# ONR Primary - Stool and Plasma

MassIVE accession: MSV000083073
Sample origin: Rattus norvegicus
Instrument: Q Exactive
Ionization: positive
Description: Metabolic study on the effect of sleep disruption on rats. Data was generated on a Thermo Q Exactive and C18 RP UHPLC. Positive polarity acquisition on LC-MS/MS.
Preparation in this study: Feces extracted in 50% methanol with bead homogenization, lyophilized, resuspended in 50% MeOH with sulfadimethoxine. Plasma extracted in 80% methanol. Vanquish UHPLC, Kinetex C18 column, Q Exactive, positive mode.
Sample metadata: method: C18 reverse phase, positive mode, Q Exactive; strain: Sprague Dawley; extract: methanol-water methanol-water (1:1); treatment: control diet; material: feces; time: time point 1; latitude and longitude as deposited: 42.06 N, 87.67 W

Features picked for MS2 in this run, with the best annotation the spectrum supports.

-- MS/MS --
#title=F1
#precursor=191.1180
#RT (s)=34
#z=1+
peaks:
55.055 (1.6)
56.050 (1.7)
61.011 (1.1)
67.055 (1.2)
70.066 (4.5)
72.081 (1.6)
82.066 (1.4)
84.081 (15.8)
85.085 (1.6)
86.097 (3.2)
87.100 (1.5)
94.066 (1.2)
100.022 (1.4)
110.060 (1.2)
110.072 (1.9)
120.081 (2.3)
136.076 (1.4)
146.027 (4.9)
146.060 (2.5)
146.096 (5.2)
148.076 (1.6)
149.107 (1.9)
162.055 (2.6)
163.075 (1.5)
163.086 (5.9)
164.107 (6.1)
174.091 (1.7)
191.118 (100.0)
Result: Tentative composition C11H15N2O+. (p = 0.75).
Fragment ions: 55.055 = C4H7+; 56.050 = C3H6N+; 67.055 = C5H7+; 70.066 = C4H8N+; 72.081 = C4H10N+; 82.066 = C5H8N+; 84.081 = C5H10N+; 86.097 = C5H12N+; 94.066 = C6H8N+; 110.060 = C6H8NO+; 120.081 = C8H10N+; 136.076 = C8H10NO+; 146.060 = C9H8NO+; 146.096 = C10H12N+; 148.076 = C9H10NO+; 149.107 = C9H13N2+; 163.086 = C9H11N2O+; 164.107 = C10H14NO+; 174.091 = C11H12NO+; 191.118 = C11H15N2O+ (precursor)

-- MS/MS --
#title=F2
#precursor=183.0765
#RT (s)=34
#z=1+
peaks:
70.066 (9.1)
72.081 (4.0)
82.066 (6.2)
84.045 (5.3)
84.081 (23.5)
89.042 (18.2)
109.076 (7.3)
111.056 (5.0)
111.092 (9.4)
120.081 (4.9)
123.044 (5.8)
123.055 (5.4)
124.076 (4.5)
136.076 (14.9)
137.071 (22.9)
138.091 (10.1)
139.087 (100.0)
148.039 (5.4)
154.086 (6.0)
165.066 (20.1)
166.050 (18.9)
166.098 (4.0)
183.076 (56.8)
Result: Composition C8H11N2O3+; not identified further. (p = 0.97).
Fragment ions: 70.066 = C4H8N+; 82.066 = C5H8N+; 84.045 = C4H6NO+; 84.081 = C5H10N+; 109.076 = C6H9N2+; 111.056 = C5H7N2O+; 111.092 = C6H11N2+; 123.044 = C7H7O2+; 123.055 = C6H7N2O+; 124.076 = C7H10NO+; 137.071 = C7H9N2O+; 139.087 = C7H11N2O+; 148.039 = C8H6NO2+; 165.066 = C8H9N2O2+; 166.050 = C8H8NO3+; 183.076 = C8H11N2O3+ (precursor)

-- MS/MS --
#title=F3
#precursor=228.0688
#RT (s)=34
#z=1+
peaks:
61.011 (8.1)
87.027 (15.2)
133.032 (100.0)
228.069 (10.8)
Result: Tentative composition C10H14NO3S+. (p = 0.70).
Fragment ions: 61.011 = C2H5S+; 87.027 = C4H7S+; 133.032 = C5H9O2S+; 228.069 = C10H14NO3S+ (precursor)
Structure candidates for C10H14NO3S [M]+, most likely first: CSCCC(C(=O)O)[n+]1cccc(O)c1 (in silico) (17%); something else (83%)

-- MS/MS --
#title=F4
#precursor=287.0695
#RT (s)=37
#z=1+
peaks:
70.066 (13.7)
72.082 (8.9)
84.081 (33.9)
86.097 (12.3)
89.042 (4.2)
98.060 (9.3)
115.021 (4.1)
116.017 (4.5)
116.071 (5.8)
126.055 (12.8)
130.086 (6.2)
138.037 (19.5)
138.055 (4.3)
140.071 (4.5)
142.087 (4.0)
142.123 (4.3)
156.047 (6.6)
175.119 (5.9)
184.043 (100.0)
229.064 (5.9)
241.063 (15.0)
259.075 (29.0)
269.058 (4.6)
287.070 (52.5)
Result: Composition C11H15N2O5S+; not identified further. (p = 0.99).
Fragment ions: 70.066 = C4H8N+; 72.082 = C4H10N+; 84.081 = C5H10N+; 86.097 = C5H12N+; 89.042 = C4H9S+; 98.060 = C5H8NO+; 115.021 = C5H7OS+; 116.017 = C4H6NOS+; 116.071 = C5H10NO2+; 126.055 = C6H8NO2+; 130.086 = C6H12NO2+; 138.037 = C7H8NS+; 138.055 = C7H8NO2+; 140.071 = C7H10NO2+; 142.087 = C7H12NO2+; 156.047 = C7H10NOS+; 184.043 = C8H10NO2S+; 229.064 = C9H13N2O3S+; 259.075 = C10H15N2O4S+; 269.058 = C11H13N2O4S+; 287.070 = C11H15N2O5S+ (precursor)

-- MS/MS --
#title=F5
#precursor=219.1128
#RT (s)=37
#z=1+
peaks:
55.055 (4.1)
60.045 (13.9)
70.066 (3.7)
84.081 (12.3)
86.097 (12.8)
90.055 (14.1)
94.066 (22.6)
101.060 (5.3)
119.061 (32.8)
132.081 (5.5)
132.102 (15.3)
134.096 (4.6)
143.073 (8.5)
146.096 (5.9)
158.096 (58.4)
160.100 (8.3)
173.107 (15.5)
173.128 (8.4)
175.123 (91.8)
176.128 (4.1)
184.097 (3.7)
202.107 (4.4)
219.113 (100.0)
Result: Ion C12H15N2O2+, likely [M+H]+ of C12H14N2O2; structure open. (p = 0.77).
Fragment ions: 55.055 = C4H7+; 60.045 = C2H6NO+; 70.066 = C4H8N+; 84.081 = C5H10N+; 90.055 = C3H8NO2+; 94.066 = C6H8N+; 101.060 = C5H9O2+; 119.061 = C7H7N2+; 132.081 = C9H10N+; 134.096 = C9H12N+; 146.096 = C10H12N+; 158.096 = C11H12N+; 173.107 = C11H13N2+; 175.123 = C11H15N2+; 219.113 = C12H15N2O2+ (precursor)

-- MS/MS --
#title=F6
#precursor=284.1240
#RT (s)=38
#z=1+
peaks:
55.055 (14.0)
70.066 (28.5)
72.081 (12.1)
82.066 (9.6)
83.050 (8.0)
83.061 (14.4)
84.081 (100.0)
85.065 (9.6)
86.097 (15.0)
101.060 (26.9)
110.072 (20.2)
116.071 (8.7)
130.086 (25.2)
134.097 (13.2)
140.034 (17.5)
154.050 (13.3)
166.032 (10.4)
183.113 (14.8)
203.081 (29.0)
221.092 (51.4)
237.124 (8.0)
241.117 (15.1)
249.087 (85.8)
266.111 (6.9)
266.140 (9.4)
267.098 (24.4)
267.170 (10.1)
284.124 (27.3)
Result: Composition C12H18N3O5+; not identified further. Likely class: Carboxylic acids and derivatives. (p = 0.95).
Fragment ions: 55.055 = C4H7+; 70.066 = C4H8N+; 72.081 = C4H10N+; 82.066 = C5H8N+; 83.050 = C5H7O+; 83.061 = C4H7N2+; 84.081 = C5H10N+; 85.065 = C5H9O+; 86.097 = C5H12N+; 101.060 = C5H9O2+; 110.072 = C5H8N3+; 116.071 = C5H10NO2+; 130.086 = C6H12NO2+; 134.097 = C9H12N+; 140.034 = C6H6NO3+; 154.050 = C7H8NO3+; 183.113 = C9H15N2O2+; 203.081 = C11H11N2O2+; 221.092 = C11H13N2O3+; 249.087 = C12H13N2O4+; 267.098 = C12H15N2O5+; 284.124 = C12H18N3O5+ (precursor)

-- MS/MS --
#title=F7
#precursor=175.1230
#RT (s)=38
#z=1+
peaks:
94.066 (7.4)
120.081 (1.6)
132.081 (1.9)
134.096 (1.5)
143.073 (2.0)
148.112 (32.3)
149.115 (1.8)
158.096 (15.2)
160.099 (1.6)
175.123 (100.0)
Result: Composition C11H15N2+; not identified further. (p = 0.97).
Fragment ions: 94.066 = C6H8N+; 120.081 = C8H10N+; 132.081 = C9H10N+; 134.096 = C9H12N+; 148.112 = C10H14N+; 158.096 = C11H12N+; 175.123 = C11H15N2+ (precursor)

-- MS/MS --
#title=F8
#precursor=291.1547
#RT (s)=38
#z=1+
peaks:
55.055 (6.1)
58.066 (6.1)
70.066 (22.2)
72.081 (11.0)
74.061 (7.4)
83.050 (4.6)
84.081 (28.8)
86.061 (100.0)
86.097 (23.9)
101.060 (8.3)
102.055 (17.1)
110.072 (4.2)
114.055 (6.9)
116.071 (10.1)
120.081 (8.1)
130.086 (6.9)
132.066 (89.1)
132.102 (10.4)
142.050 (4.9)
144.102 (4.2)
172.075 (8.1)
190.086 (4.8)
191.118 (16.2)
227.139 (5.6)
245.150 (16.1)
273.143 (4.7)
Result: Ion C12H23N2O6+, likely [M+H]+ of C12H22N2O6; structure open. Likely class: Carboxylic acids and derivatives. (p = 0.96).
Fragment ions: 55.055 = C4H7+; 58.066 = C3H8N+; 70.066 = C4H8N+; 72.081 = C4H10N+; 74.061 = C3H8NO+; 83.050 = C5H7O+; 84.081 = C5H10N+; 86.061 = C4H8NO+; 86.097 = C5H12N+; 101.060 = C5H9O2+; 102.055 = C4H8NO2+; 114.055 = C5H8NO2+; 116.071 = C5H10NO2+; 120.081 = C8H10N+; 130.086 = C6H12NO2+; 132.066 = C5H10NO3+; 132.102 = C6H14NO2+; 142.050 = C6H8NO3+; 144.102 = C7H14NO2+; 172.075 = C11H10NO+; 190.086 = C11H12NO2+; 191.118 = C11H15N2O+; 227.139 = C11H19N2O3+; 245.150 = C11H21N2O4+
Structure candidates for C12H22N2O6 [M+H]+, most likely first: CCC(C)C(NC(=O)CNC(C(=O)O)C(C)O)C(=O)O (in silico) (7%); CC(C)CC(NC(=O)CNC(C(=O)O)C(C)O)C(=O)O (in silico) (6%); something else (87%)

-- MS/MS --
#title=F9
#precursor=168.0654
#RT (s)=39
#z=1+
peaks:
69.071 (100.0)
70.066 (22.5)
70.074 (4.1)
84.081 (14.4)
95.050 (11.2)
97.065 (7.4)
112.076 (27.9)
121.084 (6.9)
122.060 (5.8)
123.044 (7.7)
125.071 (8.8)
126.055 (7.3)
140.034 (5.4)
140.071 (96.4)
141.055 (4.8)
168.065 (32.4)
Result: Composition C8H10NO3+; not identified further. (p = 0.99).
Fragment ions: 69.071 = C5H9+; 70.066 = C4H8N+; 84.081 = C5H10N+; 95.050 = C6H7O+; 97.065 = C6H9O+; 112.076 = C6H10NO+; 122.060 = C7H8NO+; 123.044 = C7H7O2+; 126.055 = C6H8NO2+; 140.034 = C6H6NO3+; 140.071 = C7H10NO2+; 141.055 = C7H9O3+; 168.065 = C8H10NO3+ (precursor)

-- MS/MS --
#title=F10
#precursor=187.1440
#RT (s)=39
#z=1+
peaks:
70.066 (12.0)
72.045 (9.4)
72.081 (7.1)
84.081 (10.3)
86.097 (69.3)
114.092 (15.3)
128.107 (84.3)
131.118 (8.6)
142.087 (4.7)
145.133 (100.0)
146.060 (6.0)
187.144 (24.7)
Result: Ion C9H19N2O2+, likely [M+H]+ of C9H18N2O2; structure open. Likely class: Carboxylic acids and derivatives. (p = 0.96).
Fragment ions: 70.066 = C4H8N+; 72.045 = C3H6NO+; 72.081 = C4H10N+; 84.081 = C5H10N+; 86.097 = C5H12N+; 114.092 = C6H12NO+; 128.107 = C7H14NO+; 131.118 = C6H15N2O+; 142.087 = C7H12NO2+; 145.133 = C7H17N2O+; 187.144 = C9H19N2O2+ (precursor)
Structure candidates for C9H18N2O2 [M+H]+, most likely first: N-(5-acetamidopentyl)acetamide, CC(=O)NCCCCCNC(C)=O (14%); N-(4-acetamidobutyl)propanamide, CCC(=O)NCCCCNC(C)=O (in silico) (5%); something else (81%)

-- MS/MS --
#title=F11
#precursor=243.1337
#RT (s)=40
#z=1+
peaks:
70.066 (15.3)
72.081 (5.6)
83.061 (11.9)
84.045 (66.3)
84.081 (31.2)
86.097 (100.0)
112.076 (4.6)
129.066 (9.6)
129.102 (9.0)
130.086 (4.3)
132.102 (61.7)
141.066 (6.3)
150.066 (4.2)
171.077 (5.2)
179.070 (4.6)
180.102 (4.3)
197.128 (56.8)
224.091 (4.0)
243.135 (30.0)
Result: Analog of Pyroglutamylvaline (CC(C)C(NC(=O)C1CCC(=O)N1)C(=O)O); mass difference +14.0157, +CH2. Likely C11H18N2O4, observed as [M+H]+. The formula is firmer than the structure.
Fragment ions: 70.066 = C4H8N+; 72.081 = C4H10N+; 84.045 = C4H6NO+; 84.081 = C5H10N+; 86.097 = C5H12N+; 129.066 = C5H9N2O2+; 130.086 = C6H12NO2+; 132.102 = C6H14NO2+; 197.128 = C10H17N2O2+; 243.135 = C11H19N2O4+ (precursor)

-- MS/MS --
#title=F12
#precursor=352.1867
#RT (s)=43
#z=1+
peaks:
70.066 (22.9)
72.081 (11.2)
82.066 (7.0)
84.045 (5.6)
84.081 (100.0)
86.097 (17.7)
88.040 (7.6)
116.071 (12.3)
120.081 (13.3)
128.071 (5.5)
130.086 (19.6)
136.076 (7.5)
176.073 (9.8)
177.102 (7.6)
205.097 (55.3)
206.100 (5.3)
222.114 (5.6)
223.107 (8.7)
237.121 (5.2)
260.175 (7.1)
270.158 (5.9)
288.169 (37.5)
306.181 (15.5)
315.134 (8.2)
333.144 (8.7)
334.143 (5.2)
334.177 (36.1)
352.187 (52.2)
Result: Composition C17H26N3O5+; not identified further. Likely class: Carboxylic acids and derivatives. (p = 0.98).
Fragment ions: 70.066 = C4H8N+; 72.081 = C4H10N+; 82.066 = C5H8N+; 84.045 = C4H6NO+; 84.081 = C5H10N+; 86.097 = C5H12N+; 88.040 = C3H6NO2+; 116.071 = C5H10NO2+; 120.081 = C8H10N+; 128.071 = C6H10NO2+; 130.086 = C6H12NO2+; 136.076 = C8H10NO+; 177.102 = C10H13N2O+; 205.097 = C11H13N2O2+; 223.107 = C11H15N2O3+; 306.181 = C16H24N3O3+; 334.177 = C17H24N3O4+; 352.187 = C17H26N3O5+ (precursor)

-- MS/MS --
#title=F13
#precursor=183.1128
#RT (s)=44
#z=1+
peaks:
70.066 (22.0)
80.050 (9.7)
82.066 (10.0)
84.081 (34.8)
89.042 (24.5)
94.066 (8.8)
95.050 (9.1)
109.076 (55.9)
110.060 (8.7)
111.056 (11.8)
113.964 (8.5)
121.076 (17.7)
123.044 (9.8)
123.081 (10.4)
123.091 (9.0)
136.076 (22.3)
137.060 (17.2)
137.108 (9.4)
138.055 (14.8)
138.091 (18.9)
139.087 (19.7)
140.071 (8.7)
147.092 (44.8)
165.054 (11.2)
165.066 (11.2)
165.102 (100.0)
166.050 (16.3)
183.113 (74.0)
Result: Composition C9H15N2O2+; not identified further. (p = 0.97).
Fragment ions: 70.066 = C4H8N+; 80.050 = C5H6N+; 82.066 = C5H8N+; 84.081 = C5H10N+; 94.066 = C6H8N+; 95.050 = C6H7O+; 109.076 = C6H9N2+; 110.060 = C6H8NO+; 111.056 = C5H7N2O+; 121.076 = C7H9N2+; 123.044 = C7H7O2+; 123.081 = C8H11O+; 123.091 = C7H11N2+; 136.076 = C8H10NO+; 137.060 = C8H9O2+; 137.108 = C8H13N2+; 138.055 = C7H8NO2+; 138.091 = C8H12NO+; 139.087 = C7H11N2O+; 140.071 = C7H10NO2+; 147.092 = C9H11N2+; 165.102 = C9H13N2O+; 183.113 = C9H15N2O2+ (precursor)

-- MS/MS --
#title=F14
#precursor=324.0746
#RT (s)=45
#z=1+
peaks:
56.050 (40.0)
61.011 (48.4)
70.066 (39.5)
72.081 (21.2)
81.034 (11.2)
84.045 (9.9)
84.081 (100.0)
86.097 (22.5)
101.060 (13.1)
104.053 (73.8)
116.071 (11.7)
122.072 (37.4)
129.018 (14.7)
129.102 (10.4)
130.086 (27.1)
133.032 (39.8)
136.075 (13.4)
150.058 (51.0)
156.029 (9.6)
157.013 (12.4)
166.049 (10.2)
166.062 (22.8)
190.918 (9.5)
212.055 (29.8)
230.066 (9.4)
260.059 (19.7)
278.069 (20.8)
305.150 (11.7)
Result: Composition C11H18NO8S+; not identified further. Likely class: Carboxylic acids and derivatives. (p = 0.99).
Fragment ions: 56.050 = C3H6N+; 61.011 = C2H5S+; 70.066 = C4H8N+; 72.081 = C4H10N+; 81.034 = C5H5O+; 84.045 = C4H6NO+; 84.081 = C5H10N+; 86.097 = C5H12N+; 101.060 = C5H9O2+; 104.053 = C4H10NS+; 116.071 = C5H10NO2+; 129.018 = C5H5O4+; 130.086 = C6H12NO2+; 133.032 = C5H9O2S+; 136.075 = C8H10NO+; 150.058 = C5H12NO2S+; 156.029 = C6H6NO4+; 157.013 = C6H5O5+; 166.049 = C8H8NO3+; 212.055 = C9H10NO5+; 230.066 = C9H12NO6+; 260.059 = C10H14NO5S+; 278.069 = C10H16NO6S+

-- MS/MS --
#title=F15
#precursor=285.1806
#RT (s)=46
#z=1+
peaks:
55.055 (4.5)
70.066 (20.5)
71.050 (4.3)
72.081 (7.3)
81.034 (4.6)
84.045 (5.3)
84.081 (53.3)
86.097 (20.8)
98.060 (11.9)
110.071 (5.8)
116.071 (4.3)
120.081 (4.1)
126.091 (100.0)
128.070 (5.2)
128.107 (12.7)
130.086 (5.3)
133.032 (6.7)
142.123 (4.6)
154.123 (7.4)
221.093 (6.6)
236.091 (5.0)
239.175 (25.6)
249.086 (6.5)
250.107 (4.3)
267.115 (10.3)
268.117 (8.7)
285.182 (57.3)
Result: Ion C14H25N2O4+, likely [M+H]+ of C14H24N2O4; structure open. Likely class: Carboxylic acids and derivatives. (p = 0.83).
Fragment ions: 55.055 = C4H7+; 70.066 = C4H8N+; 71.050 = C4H7O+; 72.081 = C4H10N+; 81.034 = C5H5O+; 84.045 = C4H6NO+; 84.081 = C5H10N+; 86.097 = C5H12N+; 98.060 = C5H8NO+; 116.071 = C5H10NO2+; 120.081 = C8H10N+; 126.091 = C7H12NO+; 128.070 = C6H10NO2+; 128.107 = C7H14NO+; 130.086 = C6H12NO2+; 142.123 = C8H16NO+; 154.123 = C9H16NO+; 239.175 = C13H23N2O2+; 285.182 = C14H25N2O4+ (precursor)
Structure candidates for C14H24N2O4 [M+H]+, most likely first: CCC(C)C(NC(=O)C1CCCN(C(C)=O)C1)C(=O)O (14%); something else (86%)

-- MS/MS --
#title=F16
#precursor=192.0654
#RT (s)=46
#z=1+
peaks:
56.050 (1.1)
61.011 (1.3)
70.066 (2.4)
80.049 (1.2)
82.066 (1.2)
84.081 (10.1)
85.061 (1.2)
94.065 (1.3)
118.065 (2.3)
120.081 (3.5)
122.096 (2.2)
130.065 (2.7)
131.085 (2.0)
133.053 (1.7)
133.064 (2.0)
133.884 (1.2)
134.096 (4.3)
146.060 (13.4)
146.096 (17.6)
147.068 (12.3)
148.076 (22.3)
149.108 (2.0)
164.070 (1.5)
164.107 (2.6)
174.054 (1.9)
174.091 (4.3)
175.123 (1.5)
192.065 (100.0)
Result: Ion C10H10NO3+, likely [M+H]+ of C10H9NO3; structure open. (p = 0.91).
Fragment ions: 56.050 = C3H6N+; 80.049 = C5H6N+; 94.065 = C6H8N+; 118.065 = C8H8N+; 120.081 = C8H10N+; 130.065 = C9H8N+; 133.064 = C9H9O+; 146.060 = C9H8NO+; 147.068 = C9H9NO+•; 148.076 = C9H10NO+; 192.065 = C10H10NO3+ (precursor)
Structure candidates for C10H9NO3 [M+H]+, most likely first: 5-hydroxyindole-3-acetic acid, O=C(O)Cc1c[nH]c2ccc(O)cc12 (23%); something else (77%)

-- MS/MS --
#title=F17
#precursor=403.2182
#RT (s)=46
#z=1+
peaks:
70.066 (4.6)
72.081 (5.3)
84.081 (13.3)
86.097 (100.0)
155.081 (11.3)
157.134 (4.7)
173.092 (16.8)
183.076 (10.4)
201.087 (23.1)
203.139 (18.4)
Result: Ion C17H31N4O7+, likely [M+H]+ of C17H30N4O7; structure open. (p = 0.97).
Fragment ions: 70.066 = C4H8N+; 72.081 = C4H10N+; 84.081 = C5H10N+; 86.097 = C5H12N+; 155.081 = C7H11N2O2+; 157.134 = C8H17N2O+; 173.092 = C7H13N2O3+; 183.076 = C8H11N2O3+; 201.087 = C8H13N2O4+; 203.139 = C9H19N2O3+

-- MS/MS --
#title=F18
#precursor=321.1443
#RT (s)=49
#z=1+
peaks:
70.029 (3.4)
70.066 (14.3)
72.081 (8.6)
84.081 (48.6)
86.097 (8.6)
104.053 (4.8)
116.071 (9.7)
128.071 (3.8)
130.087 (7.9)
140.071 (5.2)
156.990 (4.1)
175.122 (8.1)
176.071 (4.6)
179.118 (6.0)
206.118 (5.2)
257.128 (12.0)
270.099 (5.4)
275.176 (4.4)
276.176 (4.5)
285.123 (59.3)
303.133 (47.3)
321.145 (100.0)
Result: Ion C16H21N2O5+, likely [M+H]+ of C16H20N2O5; structure open. (p = 0.79).
Fragment ions: 70.029 = C3H4NO+; 70.066 = C4H8N+; 72.081 = C4H10N+; 84.081 = C5H10N+; 86.097 = C5H12N+; 116.071 = C5H10NO2+; 128.071 = C6H10NO2+; 130.087 = C6H12NO2+; 140.071 = C7H10NO2+; 176.071 = C10H10NO2+; 179.118 = C10H15N2O+; 206.118 = C12H16NO2+; 257.128 = C15H17N2O2+; 285.123 = C16H17N2O3+; 303.133 = C16H19N2O4+; 321.145 = C16H21N2O5+ (precursor)
Structure candidates for C16H20N2O5 [M+H]+, most likely first: Cc1ncc(CO)c(Cc2nc(C)c(O)c(CO)c2CO)c1O (33%); CC1=C(O)C(=CO)C(CO)=CN1Cc1cnc(C)c(O)c1CO (13%); Cc1ncc(CO)c(CO)c1Oc1c(C)ncc(CO)c1CO (8%); Cc1ncc(Cc2nc(C)c(O)c(CO)c2CO)c(CO)c1O (4%); Cc1ncc(COCc2c(CO)cnc(C)c2O)c(CO)c1O (3%); something else (39%)

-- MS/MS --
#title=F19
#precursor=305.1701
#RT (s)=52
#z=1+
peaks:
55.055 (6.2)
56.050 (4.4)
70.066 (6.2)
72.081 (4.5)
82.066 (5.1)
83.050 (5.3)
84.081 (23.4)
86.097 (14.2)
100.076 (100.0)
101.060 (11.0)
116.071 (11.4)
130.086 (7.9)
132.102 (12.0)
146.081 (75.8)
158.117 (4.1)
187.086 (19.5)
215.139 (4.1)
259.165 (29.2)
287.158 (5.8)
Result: Ion C13H25N2O6+, likely [M+H]+ of C13H24N2O6; structure open. Likely class: Carboxylic acids and derivatives. (p = 0.98).
Fragment ions: 55.055 = C4H7+; 56.050 = C3H6N+; 70.066 = C4H8N+; 72.081 = C4H10N+; 82.066 = C5H8N+; 83.050 = C5H7O+; 84.081 = C5H10N+; 86.097 = C5H12N+; 100.076 = C5H10NO+; 101.060 = C5H9O2+; 116.071 = C5H10NO2+; 130.086 = C6H12NO2+; 132.102 = C6H14NO2+; 146.081 = C6H12NO3+; 158.117 = C8H16NO2+; 187.086 = C11H11N2O+; 215.139 = C10H19N2O3+; 259.165 = C12H23N2O4+
Structure candidates for C13H24N2O6 [M+H]+, most likely first: CCC(C)C(NC(=O)C(NC(C)C(=O)O)C(C)O)C(=O)O (in silico) (5%); CCC(C)C(NC(=O)C(C)NC(C(=O)O)C(C)O)C(=O)O (in silico) (5%); something else (90%)

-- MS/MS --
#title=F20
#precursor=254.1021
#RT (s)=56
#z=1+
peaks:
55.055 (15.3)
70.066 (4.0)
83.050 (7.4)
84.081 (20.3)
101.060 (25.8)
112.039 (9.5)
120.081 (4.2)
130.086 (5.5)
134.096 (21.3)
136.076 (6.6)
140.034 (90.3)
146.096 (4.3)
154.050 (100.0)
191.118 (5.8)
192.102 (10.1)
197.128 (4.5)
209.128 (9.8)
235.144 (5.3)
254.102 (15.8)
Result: Composition C12H16NO5+; not identified further. (p = 0.99).
Fragment ions: 55.055 = C4H7+; 70.066 = C4H8N+; 83.050 = C5H7O+; 84.081 = C5H10N+; 101.060 = C5H9O2+; 112.039 = C5H6NO2+; 120.081 = C8H10N+; 130.086 = C6H12NO2+; 134.096 = C9H12N+; 136.076 = C8H10NO+; 140.034 = C6H6NO3+; 146.096 = C10H12N+; 154.050 = C7H8NO3+; 192.102 = C11H14NO2+; 254.102 = C12H16NO5+ (precursor)

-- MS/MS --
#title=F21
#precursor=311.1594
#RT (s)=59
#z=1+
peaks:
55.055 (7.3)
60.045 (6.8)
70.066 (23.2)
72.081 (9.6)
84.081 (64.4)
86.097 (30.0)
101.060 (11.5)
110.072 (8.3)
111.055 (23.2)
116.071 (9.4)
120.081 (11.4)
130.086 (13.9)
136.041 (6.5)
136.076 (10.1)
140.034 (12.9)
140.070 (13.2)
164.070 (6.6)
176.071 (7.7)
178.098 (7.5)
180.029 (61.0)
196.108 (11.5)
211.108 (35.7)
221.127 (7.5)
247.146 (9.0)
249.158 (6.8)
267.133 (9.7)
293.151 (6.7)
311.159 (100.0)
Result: Tentative composition C15H23N2O5+. (p = 0.68).
Fragment ions: 55.055 = C4H7+; 60.045 = C2H6NO+; 70.066 = C4H8N+; 72.081 = C4H10N+; 84.081 = C5H10N+; 86.097 = C5H12N+; 101.060 = C5H9O2+; 111.055 = C5H7N2O+; 116.071 = C5H10NO2+; 120.081 = C8H10N+; 130.086 = C6H12NO2+; 136.076 = C8H10NO+; 140.034 = C6H6NO3+; 140.070 = C7H10NO2+; 176.071 = C10H10NO2+; 180.029 = C8H6NO4+; 211.108 = C10H15N2O3+; 267.133 = C13H19N2O4+; 293.151 = C15H21N2O4+; 311.159 = C15H23N2O5+ (precursor)

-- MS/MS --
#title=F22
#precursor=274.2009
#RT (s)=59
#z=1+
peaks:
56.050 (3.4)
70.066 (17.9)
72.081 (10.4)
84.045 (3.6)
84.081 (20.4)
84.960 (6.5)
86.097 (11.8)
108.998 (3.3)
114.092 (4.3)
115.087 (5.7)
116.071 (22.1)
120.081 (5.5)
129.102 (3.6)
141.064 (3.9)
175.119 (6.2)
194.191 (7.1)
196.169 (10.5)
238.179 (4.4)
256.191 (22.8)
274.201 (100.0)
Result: Composition C14H28NO4+; not identified further. (p = 0.97).
Fragment ions: 56.050 = C3H6N+; 70.066 = C4H8N+; 72.081 = C4H10N+; 84.045 = C4H6NO+; 84.081 = C5H10N+; 86.097 = C5H12N+; 114.092 = C6H12NO+; 116.071 = C5H10NO2+; 120.081 = C8H10N+; 194.191 = C13H24N+; 196.169 = C12H22NO+; 256.191 = C14H26NO3+; 274.201 = C14H28NO4+ (precursor)
Structure candidates for C14H27NO4 [M+H]+, most likely first: 2-(nonylamino)pentanedioic acid, CCCCCCCCCNC(CCC(=O)O)C(=O)O (12%); CC1NC(CCCCCC(O)CC(=O)O)CCC1O (in silico) (4%); something else (84%)
